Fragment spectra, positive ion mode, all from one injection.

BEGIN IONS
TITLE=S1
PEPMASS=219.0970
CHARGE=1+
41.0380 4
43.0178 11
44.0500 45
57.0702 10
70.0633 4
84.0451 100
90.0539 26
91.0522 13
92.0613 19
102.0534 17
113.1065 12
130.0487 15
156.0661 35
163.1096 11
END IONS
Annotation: Formula C8H14N2O5, ion [M+H]+. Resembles Gamma-Glutamylalanine (CC(NC(=O)CCC(N)C(=O)O)C(=O)O) but not peak for peak; possibly an isomer. Class: Organic acids and derivatives / Carboxylic acids and derivatives. Retention time: 42.8 min.
Fragment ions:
  156.0661 = C7H10NO3+ loss of CH5NO2
  130.0487 = C5H8NO3+ loss of C3H7NO2
  90.0539 = C3H8NO2+
  84.0451 = C4H6NO+
  44.0500 = C2H6N+
  41.0380 = C3H5+

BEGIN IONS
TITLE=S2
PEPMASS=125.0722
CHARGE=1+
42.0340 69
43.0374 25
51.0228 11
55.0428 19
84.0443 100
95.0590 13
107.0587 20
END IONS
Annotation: Composition C6H9N2O+; not identified further. Retention time: 42.9 min.
Fragment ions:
  84.0443 = C4H6NO+ loss of C2H3N
  51.0228 = C4H3+ loss of C2H6N2O
  42.0340 = C2H4N+ loss of C4H5NO

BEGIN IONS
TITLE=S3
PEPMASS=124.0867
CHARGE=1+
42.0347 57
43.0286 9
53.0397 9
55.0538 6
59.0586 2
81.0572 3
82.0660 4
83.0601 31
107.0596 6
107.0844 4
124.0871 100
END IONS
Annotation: Composition C6H10N3+; not identified further. Retention time: 43.0 min.
Fragment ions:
  124.0871 = precursor
  107.0596 = C6H7N2+ loss of NH3
  83.0601 = C4H7N2+ loss of C2H3N
  82.0660 = C5H8N+ loss of CH2N2
  55.0538 = C4H7+ loss of C2H3N3
  42.0347 = C2H4N+ loss of C4H6N2

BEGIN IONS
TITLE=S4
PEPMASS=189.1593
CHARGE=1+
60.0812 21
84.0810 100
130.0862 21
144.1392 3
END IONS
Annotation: [M+H]+, C9H20N2O2, C[N+](C)(C)CCCCC(N)C(=O)[O-], Nepsilon,nepsilon,nepsilon-trimethyllysine [level 2]. Class: Organic acids and derivatives / Carboxylic acids and derivatives. Retention time: 43.0 min.
Fragment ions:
  144.1392 = C8H18NO+ loss of CH3NO
  130.0862 = C6H12NO2+ loss of C3H9N
  84.0810 = C5H10N+
  60.0812 = C3H10N+ protonated trimethylamine

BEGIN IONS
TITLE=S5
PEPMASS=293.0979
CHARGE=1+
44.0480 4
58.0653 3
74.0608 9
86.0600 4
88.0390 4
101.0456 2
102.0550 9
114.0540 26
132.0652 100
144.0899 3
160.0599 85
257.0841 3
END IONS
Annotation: Neutral formula C10H16N2O8 ([M+H]+); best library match EDTA, SMILES C(=O)(O)CN(CCN(CC(=O)O)CC(=O)O)CC(=O)O. Stereochemistry is not determined. Belongs to Organic acids and derivatives > Carboxylic acids and derivatives. Retention time: 43.0 min.
Fragment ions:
  160.0599 = C6H10NO4+
  132.0652 = C5H10NO3+
  114.0540 = C5H8NO2+
  102.0550 = C4H8NO2+
  88.0390 = C3H6NO2+
  86.0600 = C4H8NO+
  74.0608 = C3H8NO+

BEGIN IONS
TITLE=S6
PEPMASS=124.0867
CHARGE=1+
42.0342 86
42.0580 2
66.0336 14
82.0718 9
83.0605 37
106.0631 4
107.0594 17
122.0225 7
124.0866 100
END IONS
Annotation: Composition C6H10N3+; not identified further. Retention time: 43.0 min.
Fragment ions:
  124.0866 = precursor
  107.0594 = C6H7N2+ loss of NH3
  83.0605 = C4H7N2+ loss of C2H3N
  66.0336 = C4H4N+ loss of C2H6N2
  42.0342 = C2H4N+ loss of C4H6N2

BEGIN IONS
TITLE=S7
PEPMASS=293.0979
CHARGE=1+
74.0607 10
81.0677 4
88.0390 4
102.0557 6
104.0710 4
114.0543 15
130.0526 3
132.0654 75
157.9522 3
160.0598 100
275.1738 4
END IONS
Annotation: EDTA, C10H16N2O8, [M+H]+, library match (level 2). SMILES O=C(O)CN(CCN(CC(=O)O)CC(=O)O)CC(=O)O. Class: Carboxylic acids and derivatives. Retention time: 43.1 min.
Fragment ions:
  160.0598 = C6H10NO4+
  132.0654 = C5H10NO3+
  114.0543 = C5H8NO2+
  104.0710 = C4H10NO2+
  102.0557 = C4H8NO2+
  88.0390 = C3H6NO2+
  74.0607 = C3H8NO+

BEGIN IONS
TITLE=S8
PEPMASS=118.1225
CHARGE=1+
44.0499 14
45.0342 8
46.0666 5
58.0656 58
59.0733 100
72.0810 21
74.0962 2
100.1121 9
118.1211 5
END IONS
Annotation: Composition C6H16NO+; not identified further. Class: Organonitrogen compounds. Retention time: 43.1 min.
Fragment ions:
  100.1121 = C6H14N+ loss of H2O
  72.0810 = C4H10N+ loss of C2H6O
  58.0656 = C3H8N+ loss of C3H8O
  45.0342 = C2H5O+ loss of C4H11N
  44.0499 = C2H6N+ loss of C4H10O

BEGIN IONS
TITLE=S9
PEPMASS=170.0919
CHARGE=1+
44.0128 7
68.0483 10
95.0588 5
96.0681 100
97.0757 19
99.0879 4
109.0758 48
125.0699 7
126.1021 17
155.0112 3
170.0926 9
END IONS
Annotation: C7H11N3O2, seen as [M+H]+. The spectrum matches 3-methylhistidine, c1(CC(N)C(=O)O)cncn1C (MSI level 2). The isomer 1-Methyl-L-histidine (Cn1cnc(CC(N)C(=O)O)c1) fits about as well. (Organic acids and derivatives / Carboxylic acids and derivatives). Retention time: 43.2 min.
Fragment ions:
  170.0926 = precursor
  126.1021 = C6H12N3+ loss of CO2
  125.0699 = C6H9N2O+ loss of CH3NO
  109.0758 = C6H9N2+ loss of CH3NO2
  97.0757 = C5H9N2+ loss of C2H3NO2

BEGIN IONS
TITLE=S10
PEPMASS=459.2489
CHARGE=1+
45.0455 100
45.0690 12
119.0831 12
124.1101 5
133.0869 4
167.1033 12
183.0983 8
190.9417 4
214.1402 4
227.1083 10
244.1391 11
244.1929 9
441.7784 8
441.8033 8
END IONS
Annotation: Unknown. Retention time: 43.2 min.

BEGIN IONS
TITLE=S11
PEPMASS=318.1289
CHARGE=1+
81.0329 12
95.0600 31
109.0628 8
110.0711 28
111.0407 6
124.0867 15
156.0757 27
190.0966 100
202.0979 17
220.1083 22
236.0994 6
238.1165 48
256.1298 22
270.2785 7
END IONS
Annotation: C12H20N3O7+; most likely C12H19N3O7 as [M+H]+. No structure assigned. Class: Carboxylic acids and derivatives. Retention time: 43.3 min.
Candidates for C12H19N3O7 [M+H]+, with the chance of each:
  <small>D</small>-Fructose-<small>L</small>-histidine, O=C(O)C(Cc1cnc[nH]1)NCC(=O)C(O)C(O)C(O)CO 20%
  N-(1-Deoxy-1-fructosyl)histidine, O=C(O)C(Cc1c[nH]cn1)NCC1(O)OC(CO)C(O)C1O 12%
  O=C(O)C(Cc1cnc[nH]1)NCC1(O)OCC(O)C(O)C1O 5%
  none of these 63%
Fragment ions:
  256.1298 = C11H18N3O4+ loss of CH2O3
  220.1083 = C11H14N3O2+ loss of CH6O5
  202.0979 = C11H12N3O+
  190.0966 = C10H12N3O+
  156.0757 = C6H10N3O2+
  124.0867 = C6H10N3+
  110.0711 = C5H8N3+
  95.0600 = C5H7N2+
  81.0329 = C5H5O+

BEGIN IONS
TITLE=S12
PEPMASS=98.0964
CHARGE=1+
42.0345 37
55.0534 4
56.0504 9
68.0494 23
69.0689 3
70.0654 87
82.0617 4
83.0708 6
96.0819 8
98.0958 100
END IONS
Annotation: Composition C6H12N+; not identified further. Retention time: 43.4 min.
Candidates, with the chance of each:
  1-methylpiperidin-3-ol, CN1CCCC(O)C1 as [M+H-H2O]+ 10%
  1-methyl-1-azoniabicyclo[3.1.0]hexane, C[N+]12CCCC1C2 as [M]+ 5%
  1-ethyl-3,4-dihydro-2H-pyrrol-1-ium, CC[N+]1=CCCC1 as [M]+ 3%
  none of these 82%
Fragment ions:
  98.0958 = precursor
  70.0654 = C4H8N+ loss of C2H4
  68.0494 = C4H6N+ loss of C2H6
  56.0504 = C3H6N+ loss of C3H6
  55.0534 = C4H7+ loss of C2H5N
  42.0345 = C2H4N+ loss of C4H8

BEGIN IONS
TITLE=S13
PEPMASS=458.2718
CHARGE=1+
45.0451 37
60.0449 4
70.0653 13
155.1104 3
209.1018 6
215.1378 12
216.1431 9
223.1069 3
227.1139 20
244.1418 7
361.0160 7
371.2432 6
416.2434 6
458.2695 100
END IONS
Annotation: C19H36N7O6+; most likely C19H35N7O6 as [M+H]+. No structure assigned. Class: Polypeptides. Retention time: 43.5 min.
Candidates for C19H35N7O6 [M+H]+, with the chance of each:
  CC(C)C(NC(=O)C1CCCN1C(=O)C(CCCNC(=N)N)NC(=O)C(N)CO)C(=O)O (in silico) 16%
  none of these 84%
Fragment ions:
  458.2695 = precursor
  227.1139 = C9H15N4O3+
  223.1069 = C11H15N2O3+
  215.1378 = C10H19N2O3+
  70.0653 = C4H8N+
  60.0449 = C2H6NO+

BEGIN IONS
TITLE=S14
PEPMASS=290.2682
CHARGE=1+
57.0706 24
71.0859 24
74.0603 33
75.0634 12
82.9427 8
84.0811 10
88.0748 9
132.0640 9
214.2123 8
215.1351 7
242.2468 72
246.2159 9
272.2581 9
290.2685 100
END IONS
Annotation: Composition C16H36NO3+; not identified further. Retention time: 43.5 min.
Fragment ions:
  290.2685 = precursor
  272.2581 = C16H34NO2+ loss of H2O
  242.2468 = C15H32NO+ loss of CH4O2
  88.0748 = C4H10NO+
  84.0811 = C5H10N+
  74.0603 = C3H8NO+
  71.0859 = C5H11+
  57.0706 = C4H9+

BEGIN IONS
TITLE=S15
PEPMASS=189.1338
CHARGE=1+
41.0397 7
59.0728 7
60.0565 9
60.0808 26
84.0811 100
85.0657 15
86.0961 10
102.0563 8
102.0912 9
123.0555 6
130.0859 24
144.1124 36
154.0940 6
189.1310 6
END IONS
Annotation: Formula C7H16N4O2, ion [M+H]+. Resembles Homoarginine (N=C(N)NCCCCC(N)C(=O)O) but not peak for peak; possibly an isomer. Compound class: Carboxylic acids and derivatives. Retention time: 43.5 min.
Fragment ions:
  144.1124 = C6H14N3O+ loss of CH3NO
  130.0859 = C6H12NO2+ loss of CH5N3
  86.0961 = C5H12N+
  85.0657 = C5H9O+
  84.0811 = C5H10N+

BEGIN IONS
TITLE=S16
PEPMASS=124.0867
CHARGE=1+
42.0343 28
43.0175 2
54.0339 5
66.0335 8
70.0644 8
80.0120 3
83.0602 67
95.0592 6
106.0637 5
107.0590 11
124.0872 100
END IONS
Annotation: Composition C6H10N3+; not identified further. Retention time: 43.6 min.
Fragment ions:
  124.0872 = precursor
  95.0592 = C5H7N2+ loss of CH3N
  83.0602 = C4H7N2+ loss of C2H3N
  70.0644 = C4H8N+ loss of C2H2N2
  66.0335 = C4H4N+ loss of C2H6N2
  54.0339 = C3H4N+ loss of C3H6N2
  42.0343 = C2H4N+ loss of C4H6N2

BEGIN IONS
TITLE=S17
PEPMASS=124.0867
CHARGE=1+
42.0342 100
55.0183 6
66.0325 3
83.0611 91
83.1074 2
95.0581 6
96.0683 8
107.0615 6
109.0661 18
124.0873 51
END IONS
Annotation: Composition C6H10N3+; not identified further. Retention time: 43.6 min.
Fragment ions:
  124.0873 = precursor
  83.0611 = C4H7N2+ loss of C2H3N
  42.0342 = C2H4N+ loss of C4H6N2

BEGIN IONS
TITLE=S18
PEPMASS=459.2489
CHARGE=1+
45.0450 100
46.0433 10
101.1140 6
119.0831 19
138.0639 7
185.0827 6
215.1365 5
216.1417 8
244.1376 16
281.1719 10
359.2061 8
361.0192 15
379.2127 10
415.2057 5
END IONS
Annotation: No annotation. Retention time: 43.6 min.

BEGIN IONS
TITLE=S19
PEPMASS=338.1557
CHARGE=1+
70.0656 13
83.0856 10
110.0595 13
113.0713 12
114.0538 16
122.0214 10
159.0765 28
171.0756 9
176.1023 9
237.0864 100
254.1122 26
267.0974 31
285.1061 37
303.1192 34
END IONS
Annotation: C12H24N3O8+; most likely C12H23N3O8 as [M+H]+. No structure assigned. Retention time: 43.7 min.
Candidates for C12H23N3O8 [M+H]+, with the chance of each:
  NC(=O)NCCCC(NCC(=O)C(O)C(O)C(O)CO)C(=O)O (in silico) 12%
  NC(=O)NCCCC(NCC1(O)OC(CO)C(O)C1O)C(=O)O (in silico) 3%
  none of these 85%
Fragment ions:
  303.1192 = C12H19N2O7+ loss of H2O + NH3
  285.1061 = C12H17N2O6+ loss of 2 H2O + NH3
  267.0974 = C12H15N2O5+ loss of H9NO3
  254.1122 = C11H16N3O4+ loss of CH8O4
  237.0864 = C11H13N2O4+
  176.1023 = C6H14N3O3+
  171.0756 = C7H11N2O3+
  159.0765 = C6H11N2O3+
  114.0538 = C5H8NO2+
  113.0713 = C5H9N2O+
  110.0595 = C6H8NO+
  83.0856 = C6H11+
  70.0656 = C4H8N+

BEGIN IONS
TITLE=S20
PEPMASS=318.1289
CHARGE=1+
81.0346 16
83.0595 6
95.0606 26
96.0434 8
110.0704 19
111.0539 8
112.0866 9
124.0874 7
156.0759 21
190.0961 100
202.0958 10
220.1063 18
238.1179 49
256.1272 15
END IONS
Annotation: C12H20N3O7+; most likely C12H19N3O7 as [M+H]+. No structure assigned. Class: Carboxylic acids and derivatives. Retention time: 43.8 min.
Candidates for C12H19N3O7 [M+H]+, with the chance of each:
  <small>D</small>-Fructose-<small>L</small>-histidine, O=C(O)C(Cc1cnc[nH]1)NCC(=O)C(O)C(O)C(O)CO 20%
  N-(1-Deoxy-1-fructosyl)histidine, O=C(O)C(Cc1c[nH]cn1)NCC1(O)OC(CO)C(O)C1O 12%
  O=C(O)C(Cc1cnc[nH]1)NCC1(O)OCC(O)C(O)C1O 5%
  none of these 63%
Fragment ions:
  238.1179 = C11H16N3O3+ loss of CH4O4
  190.0961 = C10H12N3O+
  156.0759 = C6H10N3O2+
  124.0874 = C6H10N3+
  112.0866 = C5H10N3+
  110.0704 = C5H8N3+
  96.0434 = C5H6NO+
  95.0606 = C5H7N2+
  83.0595 = C4H7N2+

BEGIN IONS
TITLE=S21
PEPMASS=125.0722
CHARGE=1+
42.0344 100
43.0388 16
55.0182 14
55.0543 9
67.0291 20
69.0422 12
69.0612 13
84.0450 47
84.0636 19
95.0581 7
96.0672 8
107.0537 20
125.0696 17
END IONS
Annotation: Composition C6H9N2O+; not identified further. Retention time: 43.9 min.
Fragment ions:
  125.0696 = precursor
  84.0450 = C4H6NO+ loss of C2H3N
  67.0291 = C3H3N2+ loss of C3H6O
  55.0543 = C4H7+ loss of C2H2N2O
  55.0182 = C3H3O+ loss of C3H6N2
  42.0344 = C2H4N+ loss of C4H5NO

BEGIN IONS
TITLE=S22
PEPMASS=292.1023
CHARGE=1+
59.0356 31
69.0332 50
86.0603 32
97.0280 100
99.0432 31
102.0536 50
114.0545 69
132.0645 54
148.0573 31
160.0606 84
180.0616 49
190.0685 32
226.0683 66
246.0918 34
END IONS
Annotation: Composition C11H18NO8+; not identified further. Class: Carboxylic acids and derivatives. Retention time: 43.9 min.
Fragment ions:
  160.0606 = C6H10NO4+
  132.0645 = C5H10NO3+
  114.0545 = C5H8NO2+
  99.0432 = C5H7O2+
  97.0280 = C5H5O2+
  86.0603 = C4H8NO+
  69.0332 = C4H5O+

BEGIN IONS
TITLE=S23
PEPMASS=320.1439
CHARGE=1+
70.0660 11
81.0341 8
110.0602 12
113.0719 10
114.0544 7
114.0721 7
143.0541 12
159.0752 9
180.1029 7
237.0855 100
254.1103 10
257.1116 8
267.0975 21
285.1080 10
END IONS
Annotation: Composition C12H22N3O7+; not identified further. Retention time: 44.0 min.
Fragment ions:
  285.1080 = C12H17N2O6+ loss of H2O + NH3
  267.0975 = C12H15N2O5+ loss of 2 H2O + NH3
  257.1116 = C11H17N2O5+ loss of CH5NO2
  237.0855 = C11H13N2O4+ loss of CH9NO3
  180.1029 = C10H14NO2+
  114.0544 = C5H8NO2+
  113.0719 = C5H9N2O+
  110.0602 = C6H8NO+
  81.0341 = C5H5O+
  70.0660 = C4H8N+

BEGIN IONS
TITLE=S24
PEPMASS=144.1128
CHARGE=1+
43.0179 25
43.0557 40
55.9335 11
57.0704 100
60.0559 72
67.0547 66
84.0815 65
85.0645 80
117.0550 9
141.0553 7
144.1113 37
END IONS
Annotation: C6H14N3O+; most likely C6H13N3O as [M+H]+. No structure assigned. Retention time: 44.1 min.
Fragment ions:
  144.1113 = precursor
  85.0645 = C5H9O+ loss of CH5N3
  84.0815 = C5H10N+ loss of CH4N2O
  67.0547 = C5H7+ loss of CH7N3O
  57.0704 = C4H9+ loss of C2H5N3O
  43.0179 = C2H3O+

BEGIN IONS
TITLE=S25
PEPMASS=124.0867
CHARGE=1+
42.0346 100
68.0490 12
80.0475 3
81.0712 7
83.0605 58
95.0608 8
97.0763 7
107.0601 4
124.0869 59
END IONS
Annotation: Composition C6H10N3+; not identified further. Retention time: 44.1 min.
Fragment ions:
  124.0869 = precursor
  107.0601 = C6H7N2+ loss of NH3
  97.0763 = C5H9N2+ loss of HCN
  95.0608 = C5H7N2+ loss of CH3N
  83.0605 = C4H7N2+ loss of C2H3N
  68.0490 = C4H6N+ loss of C2H4N2
  42.0346 = C2H4N+ loss of C4H6N2

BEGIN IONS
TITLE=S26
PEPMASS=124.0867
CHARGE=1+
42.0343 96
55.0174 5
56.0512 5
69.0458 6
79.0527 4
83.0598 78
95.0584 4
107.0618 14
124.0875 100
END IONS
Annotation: Composition C6H10N3+; not identified further. Retention time: 44.1 min.
Fragment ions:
  124.0875 = precursor
  83.0598 = C4H7N2+ loss of C2H3N
  42.0343 = C2H4N+ loss of C4H6N2

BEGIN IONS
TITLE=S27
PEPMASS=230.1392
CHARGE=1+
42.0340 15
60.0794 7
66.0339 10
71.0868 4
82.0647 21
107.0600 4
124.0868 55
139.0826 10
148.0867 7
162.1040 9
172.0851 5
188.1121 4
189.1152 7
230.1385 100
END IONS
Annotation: Composition C12H16N5+; not identified further. Class: Diazines. Retention time: 44.2 min.
Fragment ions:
  230.1385 = precursor
  148.0867 = C8H10N3+ loss of C4H6N2
  124.0868 = C6H10N3+
  107.0600 = C6H7N2+
  82.0647 = C5H8N+
  66.0339 = C4H4N+
  42.0340 = C2H4N+

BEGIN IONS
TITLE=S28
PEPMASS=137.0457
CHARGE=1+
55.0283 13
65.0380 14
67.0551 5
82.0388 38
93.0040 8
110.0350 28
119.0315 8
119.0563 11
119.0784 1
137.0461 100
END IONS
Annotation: C5H5N4O+; most likely C5H4N4O as [M+H]+. No structure assigned. Retention time: 44.3 min.
Candidates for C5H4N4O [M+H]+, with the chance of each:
  Hypoxanthine, Oc1ncnc2nc[nH]c12 18%
  3,4-dihydroimidazo[4,5-b]pyrazin-5-one, O=c1cnc2nc[nH]c2[nH]1 4%
  Allopurinol, Oc1ncnc2n[nH]cc12 3%
  none of these 75%
Fragment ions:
  137.0461 = precursor
  110.0350 = C4H4N3O+ loss of HCN
  82.0388 = C3H4N3+ loss of C2HNO
  55.0283 = C2H3N2+ loss of C3H2N2O

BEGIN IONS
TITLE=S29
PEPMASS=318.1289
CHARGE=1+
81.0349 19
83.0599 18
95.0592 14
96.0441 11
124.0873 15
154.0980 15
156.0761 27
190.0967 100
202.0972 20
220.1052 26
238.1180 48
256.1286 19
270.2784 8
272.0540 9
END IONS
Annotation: C12H20N3O7+; most likely C12H19N3O7 as [M+H]+. No structure assigned. Class: Carboxylic acids and derivatives. Retention time: 44.3 min.
Candidates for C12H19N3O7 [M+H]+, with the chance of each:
  <small>D</small>-Fructose-<small>L</small>-histidine, O=C(O)C(Cc1cnc[nH]1)NCC(=O)C(O)C(O)C(O)CO 19%
  N-(1-Deoxy-1-fructosyl)histidine, O=C(O)C(Cc1c[nH]cn1)NCC1(O)OC(CO)C(O)C1O 12%
  O=C(O)C(Cc1cnc[nH]1)NCC1(O)OCC(O)C(O)C1O 5%
  none of these 64%
Fragment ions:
  256.1286 = C11H18N3O4+ loss of CH2O3
  238.1180 = C11H16N3O3+ loss of CH4O4
  202.0972 = C11H12N3O+
  190.0967 = C10H12N3O+
  156.0761 = C6H10N3O2+
  154.0980 = C7H12N3O+
  124.0873 = C6H10N3+
  96.0441 = C5H6NO+
  83.0599 = C4H7N2+

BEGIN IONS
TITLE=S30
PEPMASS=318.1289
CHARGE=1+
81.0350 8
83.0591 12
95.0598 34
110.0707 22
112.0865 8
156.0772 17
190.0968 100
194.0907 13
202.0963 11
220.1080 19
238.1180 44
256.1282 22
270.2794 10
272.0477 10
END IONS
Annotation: C12H20N3O7+; most likely C12H19N3O7 as [M+H]+. No structure assigned. Class: Carboxylic acids and derivatives. Retention time: 44.4 min.
Candidates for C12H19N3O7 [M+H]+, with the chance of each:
  <small>D</small>-Fructose-<small>L</small>-histidine, O=C(O)C(Cc1cnc[nH]1)NCC(=O)C(O)C(O)C(O)CO 19%
  N-(1-Deoxy-1-fructosyl)histidine, O=C(O)C(Cc1c[nH]cn1)NCC1(O)OC(CO)C(O)C1O 12%
  O=C(O)C(Cc1cnc[nH]1)NCC1(O)OCC(O)C(O)C1O 5%
  none of these 64%
Fragment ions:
  256.1282 = C11H18N3O4+ loss of CH2O3
  238.1180 = C11H16N3O3+ loss of CH4O4
  220.1080 = C11H14N3O2+ loss of CH6O5
  202.0963 = C11H12N3O+
  190.0968 = C10H12N3O+
  156.0772 = C6H10N3O2+
  112.0865 = C5H10N3+
  110.0707 = C5H8N3+
  95.0598 = C5H7N2+

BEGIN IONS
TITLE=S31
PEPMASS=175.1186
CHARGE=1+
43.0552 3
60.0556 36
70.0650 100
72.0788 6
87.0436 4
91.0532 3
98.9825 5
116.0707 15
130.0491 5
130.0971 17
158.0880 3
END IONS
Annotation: Arginine, C6H14N4O2, [M+H]+, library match (level 2). SMILES N=C(N)NCCCC(N)C(=O)O. Compound class: Organic acids and derivatives > Carboxylic acids and derivatives. Retention time: 44.4 min.
Fragment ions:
  130.0971 = C5H12N3O+ loss of CH3NO
  116.0707 = C5H10NO2+ loss of CH5N3
  70.0650 = C4H8N+

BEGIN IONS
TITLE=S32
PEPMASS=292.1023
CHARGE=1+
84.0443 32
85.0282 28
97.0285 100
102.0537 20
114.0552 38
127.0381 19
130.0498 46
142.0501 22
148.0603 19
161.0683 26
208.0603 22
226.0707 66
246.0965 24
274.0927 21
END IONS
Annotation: Composition C11H18NO8+; not identified further. Class: Carboxylic acids and derivatives. Retention time: 44.5 min.
Fragment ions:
  274.0927 = C11H16NO7+ loss of H2O
  246.0965 = C10H16NO6+ loss of CH2O2
  226.0707 = C10H12NO5+ loss of CH6O3
  208.0603 = C10H10NO4+ loss of CH8O4
  148.0603 = C5H10NO4+
  142.0501 = C6H8NO3+
  130.0498 = C5H8NO3+
  127.0381 = C6H7O3+
  114.0552 = C5H8NO2+
  97.0285 = C5H5O2+
  85.0282 = C4H5O2+
  84.0443 = C4H6NO+

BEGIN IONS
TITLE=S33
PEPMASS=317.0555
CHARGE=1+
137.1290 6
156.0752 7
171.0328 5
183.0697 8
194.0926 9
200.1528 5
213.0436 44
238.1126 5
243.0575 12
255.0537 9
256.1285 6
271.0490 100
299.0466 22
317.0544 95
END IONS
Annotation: No confident match or formula. Retention time: 44.6 min.

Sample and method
Organism or sample type: Homo sapiens
Instrument: 6545 Q-TOF LC/MS
Dose: 12 uL injection
Data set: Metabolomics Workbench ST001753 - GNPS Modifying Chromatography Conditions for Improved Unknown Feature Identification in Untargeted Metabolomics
